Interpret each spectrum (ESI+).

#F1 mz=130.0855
84.043=0.057 C4H6NO+ (loss of C2H6O) / 84.079=0.362 C5H10N+ (loss of CH2O2) / 112.088=0.036 / 130.086=1.000 C6H12NO2+ precursor
Which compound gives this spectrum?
Likely formula C6H11NO2 ([M+H]+, ion C6H12NO2+). Estimated probability 0.94. RT = 0.3 min

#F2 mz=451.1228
120.977=0.140 C2HO6+ / 121.028=0.386 C7H5O2+ / 123.062=0.153 / 163.038=0.214 C9H7O3+ / 169.051=0.279 / 235.055=0.242 / 237.039=0.135 C11H9O6+ / 253.072=0.265 C12H13O6+ / 261.045=0.274 C6H13O11+ / 295.059=0.181 / 297.065=0.460 / 298.069=0.181 / 313.070=0.544 C17H13O6+ / 331.080=0.191 C17H15O7+ / 368.089=0.195 / 397.094=0.326 C21H17O8+ (loss of 3 H2O) / 399.050=0.153 / 415.105=0.149 / 433.112=1.000 C21H21O10+ (loss of H2O) / 434.119=0.181 / 435.118=0.167 / 451.117=0.219 C21H23O11+ precursor
What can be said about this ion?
Likely formula C21H22O11 ([M+H]+, ion C21H23O11+). Estimated probability 0.95. RT = 1.9 min.
Structure candidates for C21H22O11 [M+H]+, most likely first: O=C1CC(O)(c2ccc(O)cc2)Oc2c1c(O)cc(O)c2C1OC(CO)C(O)C(O)C1O: 17% | O=C(C=C(O)c1ccc(O)cc1)c1c(O)cc(O)c(C2OC(CO)C(O)C(O)C2O)c1O (in silico): 7% | O=C1C=C(c2ccc(O)c(O)c2)OC2C(C3OC(CO)C(O)C(O)C3O)=C(O)C=C(O)C12: 7% | other: 69%

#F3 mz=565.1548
215.028=0.079 / 271.064=0.079 C8H15O10+ / 283.060=0.210 C16H11O5+ / 284.065=0.115 / 297.075=0.135 C17H13O5+ / 308.069=0.082 / 309.067=0.084 / 310.067=0.072 / 313.070=0.815 C17H13O6+ / 323.089=0.154 C19H15O5+ / 337.060=0.124 C8H17O14+ / 349.072=0.077 / 351.087=0.154 C20H15O6+ / 379.082=0.115 / 397.098=0.070 C14H21O13+ / 398.150=0.065 / 415.100=0.210 C21H19O9+ / 433.114=1.000 C21H21O10+ / 434.117=0.126 / 524.986=0.070 / 535.420=0.084 / 565.154=0.498 C26H29O14+ precursor
Best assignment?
Likely formula C26H28O14 ([M+H]+, ion C26H29O14+). Estimated probability 0.99. RT = 2.3 min.
Structure candidates for C26H28O14 [M+H]+, most likely first: O=c1c(-c2ccc(O)cc2)coc2c(C3OC(COC4OCC(O)C(O)C4O)C(O)C(O)C3O)c(O)cc(O)c12 (in silico): 7% | O=c1c(-c2ccc(O)cc2)coc2c(C3OC(CO)C(O)C(OC4OCC(O)C(O)C4O)C3O)c(O)cc(O)c12: 3% | 8-C-Glucopyranosylgenistein 6''-O-apioside, O=c1c(-c2ccc(O)cc2)coc2c(C3OC(COC4OCC(O)(CO)C4O)C(O)C(O)C3O)c(O)cc(O)c12: 3% | other: 87%

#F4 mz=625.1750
125.991=0.089 / 153.017=0.077 C7H5O4+ / 163.028=0.121 / 177.049=0.077 / 190.004=0.105 / 271.051=0.097 / 273.064=0.089 / 285.033=0.097 / 302.039=0.150 / 317.061=1.000 / 318.070=0.223 / 320.073=0.081 / 331.104=0.101 / 393.960=0.113 / 420.408=0.125 / 435.119=0.150 / 479.141=0.227 C19H27O14+ / 481.123=0.093 / 493.091=0.085 / 540.001=0.178 / 558.027=0.150 / 622.025=0.389
What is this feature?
The ion is C28H33O16+. Likely class: Flavonoids. Estimated probability 0.96. RT = 2.7 min

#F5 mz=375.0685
119.047=0.145 C6H8NaO+ / 138.972=0.046 / 147.042=0.166 C7H8NaO2+ / 148.048=0.053 / 148.072=0.059 / 169.023=0.095 / 185.047=0.046 / 211.021=0.065 C7H8NaO6+ / 225.025=0.061 C6H9O9+ / 227.041=0.051 C6H11O9+ / 229.032=1.000 / 335.016=0.042 / 375.067=0.632 C16H16NaO9+ precursor
Annotation?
Likely formula C16H16O9 ([M+Na]+, ion C16H16NaO9+). Estimated probability 0.97. RT = 2.9 min.
Structure candidates for C16H16O9 [M+Na]+, most likely first: COC(=O)C(CC(=O)O)C(OC(=O)C=Cc1ccc(O)cc1)C(=O)O (in silico): 10% | COC(=O)CC(C(=O)O)C(OC(=O)C=Cc1ccc(O)cc1)C(=O)O: 9% | other: 81%

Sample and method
Species: Citrus medica
Mass spectrometer: maXis 4G
Material: leaf
Strain: Citron
Extract: ethanol
Study: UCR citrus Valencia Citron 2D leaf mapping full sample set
